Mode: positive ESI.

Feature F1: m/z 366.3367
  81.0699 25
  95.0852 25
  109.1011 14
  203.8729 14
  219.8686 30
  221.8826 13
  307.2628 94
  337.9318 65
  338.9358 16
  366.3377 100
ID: C23H44NO2+; most likely C23H44NO2 as [M]+. No structure assigned. Retention time: 1148 s. CE 32.
Annotated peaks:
m/z 81.0699 C6H9+
m/z 95.0852 C7H11+
m/z 109.1011 C8H13+
m/z 307.2628 C20H35O2+ (C3H9N lost)
m/z 366.3377 C23H44NO2+ precursor

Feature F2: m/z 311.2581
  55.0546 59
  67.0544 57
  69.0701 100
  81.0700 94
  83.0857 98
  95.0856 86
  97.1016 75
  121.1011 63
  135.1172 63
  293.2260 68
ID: Ion formula C19H35O3+; adduct and structure open. Likely class: Glycerolipids. Possibly formed in the source. Retention time: 1154 s. CE 32.
Annotated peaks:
m/z 55.0546 C4H7+
m/z 67.0544 C5H7+
m/z 69.0701 C5H9+
m/z 81.0700 C6H9+
m/z 83.0857 C6H11+
m/z 95.0856 C7H11+
m/z 97.1016 C7H13+
m/z 121.1011 C9H13+ (C10H22O3 lost)
m/z 135.1172 C10H15+ (C9H20O3 lost)

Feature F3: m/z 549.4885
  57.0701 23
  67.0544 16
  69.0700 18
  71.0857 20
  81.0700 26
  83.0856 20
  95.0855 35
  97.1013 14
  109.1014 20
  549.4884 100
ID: Ion formula C35H65O4+; adduct and structure open. Likely class: Glycerolipids. Retention time: 1152 s. CE 32.
Annotated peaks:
m/z 57.0701 C4H9+
m/z 67.0544 C5H7+
m/z 69.0700 C5H9+
m/z 71.0857 C5H11+
m/z 81.0700 C6H9+
m/z 83.0856 C6H11+
m/z 95.0855 C7H11+
m/z 97.1013 C7H13+
m/z 109.1014 C8H13+
m/z 549.4884 C35H65O4+ precursor

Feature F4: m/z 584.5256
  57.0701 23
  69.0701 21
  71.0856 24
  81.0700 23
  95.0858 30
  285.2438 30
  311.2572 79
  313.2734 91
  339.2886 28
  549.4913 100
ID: diacylglycerol; DG 32:1; C35H66O5; [M+NH4]+. Retention time: 1154 s. CE 32.
Annotated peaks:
m/z 57.0701 C4H9+
m/z 69.0701 C5H9+
m/z 71.0856 C5H11+
m/z 81.0700 C6H9+
m/z 95.0858 C7H11+
m/z 311.2572 C19H35O3+
m/z 313.2734 C19H37O3+
m/z 339.2886 C21H39O3+

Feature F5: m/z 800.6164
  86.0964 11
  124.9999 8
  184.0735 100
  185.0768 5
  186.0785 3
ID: Ion formula C45H87NO8P+; adduct and structure open. Likely class: Glycerophospholipids. Retention time: 1154 s. CE 32.
Annotated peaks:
m/z 86.0964 C5H12N+
m/z 124.9999 C2H6O4P+
m/z 184.0735 C5H15NO4P+

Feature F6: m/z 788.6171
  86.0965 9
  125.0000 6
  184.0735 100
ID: [M+H]+ of PC 36:1, C44H86NO8P (rule-based lipid annotation). Retention time: 1161 s. CE 32.
Annotated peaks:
m/z 86.0965 C5H12N+
m/z 125.0000 C2H6O4P+
m/z 184.0735 C5H15NO4P+

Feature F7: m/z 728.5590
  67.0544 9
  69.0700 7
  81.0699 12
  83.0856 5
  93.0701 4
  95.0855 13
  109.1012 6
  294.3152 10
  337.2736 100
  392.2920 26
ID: Ion formula C41H79NO7P+; adduct and structure open. Likely class: Glycerophospholipids. Retention time: 1152 s. CE 32.
Annotated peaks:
m/z 67.0544 C5H7+
m/z 69.0700 C5H9+
m/z 81.0699 C6H9+
m/z 83.0856 C6H11+
m/z 93.0701 C7H9+
m/z 95.0855 C7H11+
m/z 109.1012 C8H13+
m/z 294.3152 C20H40N+
m/z 337.2736 C21H37O3+
m/z 392.2920 C20H43NO4P+

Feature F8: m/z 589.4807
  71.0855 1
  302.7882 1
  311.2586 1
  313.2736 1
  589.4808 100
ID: Ion formula probably C35H66NaO5+. Retention time: 1155 s. CE 32.
Annotated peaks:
m/z 71.0855 C5H11+
m/z 311.2586 C19H35O3+
m/z 313.2736 C19H37O3+
m/z 589.4808 C35H66NaO5+ precursor

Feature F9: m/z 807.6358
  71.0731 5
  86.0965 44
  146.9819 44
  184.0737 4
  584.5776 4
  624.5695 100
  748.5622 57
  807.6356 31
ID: [M+Na]+ of SM 40:2;O2, C45H89N2O6P. Retention time: 1161 s. CE 32.
Annotated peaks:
m/z 86.0965 C5H12N+
m/z 146.9819 C2H5NaO4P+
m/z 584.5776 C40H74NO+
m/z 624.5695 C40H75NNaO2+ (C5H14NO4P lost)
m/z 748.5622 C42H80NNaO6P+ (C3H9N lost)
m/z 807.6356 C45H89N2NaO6P+ precursor

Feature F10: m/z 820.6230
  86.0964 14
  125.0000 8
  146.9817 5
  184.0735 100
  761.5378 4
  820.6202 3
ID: C48H87NO7P+; most likely C48H86NO7P as [M+H]+. No structure assigned. Likely class: Glycerophospholipids. Retention time: 1154 s. CE 32.
Annotated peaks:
m/z 86.0964 C5H12N+
m/z 125.0000 C2H6O4P+
m/z 184.0735 C5H15NO4P+
m/z 820.6202 C48H87NO7P+ precursor

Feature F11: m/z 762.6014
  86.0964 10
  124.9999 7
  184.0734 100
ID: Level 3: PC 34:0 | C42H84NO8P | [M+H]+. Retention time: 1151 s. CE 32.
Annotated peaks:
m/z 86.0964 C5H12N+
m/z 124.9999 C2H6O4P+
m/z 184.0734 C5H15NO4P+

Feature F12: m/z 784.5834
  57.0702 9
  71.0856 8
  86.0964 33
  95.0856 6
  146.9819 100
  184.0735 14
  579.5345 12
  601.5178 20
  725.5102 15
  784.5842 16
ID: Tentative: PC 34:0 (C42H84NO8P, [M+Na]+). Compound class: phosphatidylcholine. Retention time: 1148 s. CE 32.
Annotated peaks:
m/z 71.0856 C5H11+
m/z 86.0964 C5H12N+
m/z 95.0856 C7H11+
m/z 146.9819 C2H5NaO4P+
m/z 725.5102 C39H75NaO8P+ (C3H9N lost)
m/z 784.5842 C42H84NNaO8P+ precursor

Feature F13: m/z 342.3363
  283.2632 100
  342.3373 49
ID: C21H44NO2+; most likely C21H44NO2 as [M]+. No structure assigned. Likely class: Organonitrogen compounds. Retention time: 1146 s. CE 32.
Ranked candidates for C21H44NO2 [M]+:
hexadecanoylcholine, CCCCCCCCCCCCCCCC(=O)OCC[N+](C)(C)C 54%
none of these 46%
Annotated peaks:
m/z 283.2632 C18H35O2+ (C3H9N lost)
m/z 342.3373 C21H44NO2+ precursor

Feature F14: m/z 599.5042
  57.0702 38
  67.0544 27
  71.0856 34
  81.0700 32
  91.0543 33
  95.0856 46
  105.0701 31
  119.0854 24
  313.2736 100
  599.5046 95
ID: Ion formula probably C39H67O4+. Retention time: 1162 s. CE 32.
Annotated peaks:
m/z 57.0702 C4H9+
m/z 67.0544 C5H7+
m/z 71.0856 C5H11+
m/z 81.0700 C6H9+
m/z 91.0543 C7H7+
m/z 95.0856 C7H11+
m/z 105.0701 C8H9+
m/z 119.0854 C9H11+
m/z 313.2736 C19H37O3+
m/z 599.5046 C39H67O4+ precursor

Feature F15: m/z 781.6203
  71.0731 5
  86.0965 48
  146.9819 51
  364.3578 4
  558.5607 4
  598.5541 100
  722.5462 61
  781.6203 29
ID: C43H87N2NaO6P+; most likely C43H87N2O6P as [M+Na]+. No structure assigned. Likely class: Sphingolipids. Retention time: 1148 s. CE 32.
Annotated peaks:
m/z 86.0965 C5H12N+
m/z 146.9819 C2H5NaO4P+
m/z 598.5541 C38H73NNaO2+ (C5H14NO4P lost)
m/z 722.5462 C40H78NNaO6P+ (C3H9N lost)
m/z 781.6203 C43H87N2NaO6P+ precursor

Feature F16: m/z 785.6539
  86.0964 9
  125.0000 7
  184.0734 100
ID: [M+H]+ of SM 40:2;O2, C45H89N2O6P (rule-based lipid annotation). Retention time: 1161 s. CE 32.
Annotated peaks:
m/z 86.0964 C5H12N+
m/z 125.0000 C2H6O4P+
m/z 184.0734 C5H15NO4P+

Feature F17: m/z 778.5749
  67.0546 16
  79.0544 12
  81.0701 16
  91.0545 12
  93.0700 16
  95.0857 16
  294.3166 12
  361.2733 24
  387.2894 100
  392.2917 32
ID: Ion formula C45H81NO7P+; adduct and structure open. Likely class: Glycerophospholipids. Retention time: 1157 s. CE 32.
Annotated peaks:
m/z 67.0546 C5H7+
m/z 79.0544 C6H7+
m/z 81.0701 C6H9+
m/z 91.0545 C7H7+
m/z 93.0700 C7H9+
m/z 95.0857 C7H11+
m/z 294.3166 C20H40N+
m/z 361.2733 C23H37O3+
m/z 387.2894 C25H39O3+
m/z 392.2917 C20H43NO4P+

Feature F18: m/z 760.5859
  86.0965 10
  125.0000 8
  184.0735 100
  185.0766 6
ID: Lipid PC 34:1 (C42H82NO8P, [M+H]+), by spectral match. Class: phosphatidylcholine. Retention time: 1149 s. CE 32.
Annotated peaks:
m/z 86.0965 C5H12N+
m/z 125.0000 C2H6O4P+
m/z 184.0735 C5H15NO4P+

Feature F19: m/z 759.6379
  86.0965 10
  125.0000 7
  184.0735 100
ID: Lipid: SM 38:1;O2 (C43H87N2O6P, [M+H]+). Retention time: 1147 s. CE 32.
Annotated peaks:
m/z 86.0965 C5H12N+
m/z 125.0000 C2H6O4P+
m/z 184.0735 C5H15NO4P+

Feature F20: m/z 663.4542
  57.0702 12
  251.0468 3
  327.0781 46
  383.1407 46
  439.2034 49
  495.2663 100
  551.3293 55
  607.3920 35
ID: Ion formula C42H64O4P+; adduct and structure open. Likely class: Organic phosphoric acids and derivatives. Retention time: 1145 s. CE 32.
Annotated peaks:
m/z 57.0702 C4H9+
m/z 327.0781 C18H16O4P+
m/z 383.1407 C22H24O4P+
m/z 439.2034 C26H32O4P+
m/z 495.2663 C30H40O4P+ (C12H24 lost)
m/z 551.3293 C34H48O4P+ (C8H16 lost)
m/z 607.3920 C38H56O4P+ (C4H8 lost)

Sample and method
Organism: Homo sapiens
Mass spectrometer: Thermo Q Exactive HF-X Orbitrap
Study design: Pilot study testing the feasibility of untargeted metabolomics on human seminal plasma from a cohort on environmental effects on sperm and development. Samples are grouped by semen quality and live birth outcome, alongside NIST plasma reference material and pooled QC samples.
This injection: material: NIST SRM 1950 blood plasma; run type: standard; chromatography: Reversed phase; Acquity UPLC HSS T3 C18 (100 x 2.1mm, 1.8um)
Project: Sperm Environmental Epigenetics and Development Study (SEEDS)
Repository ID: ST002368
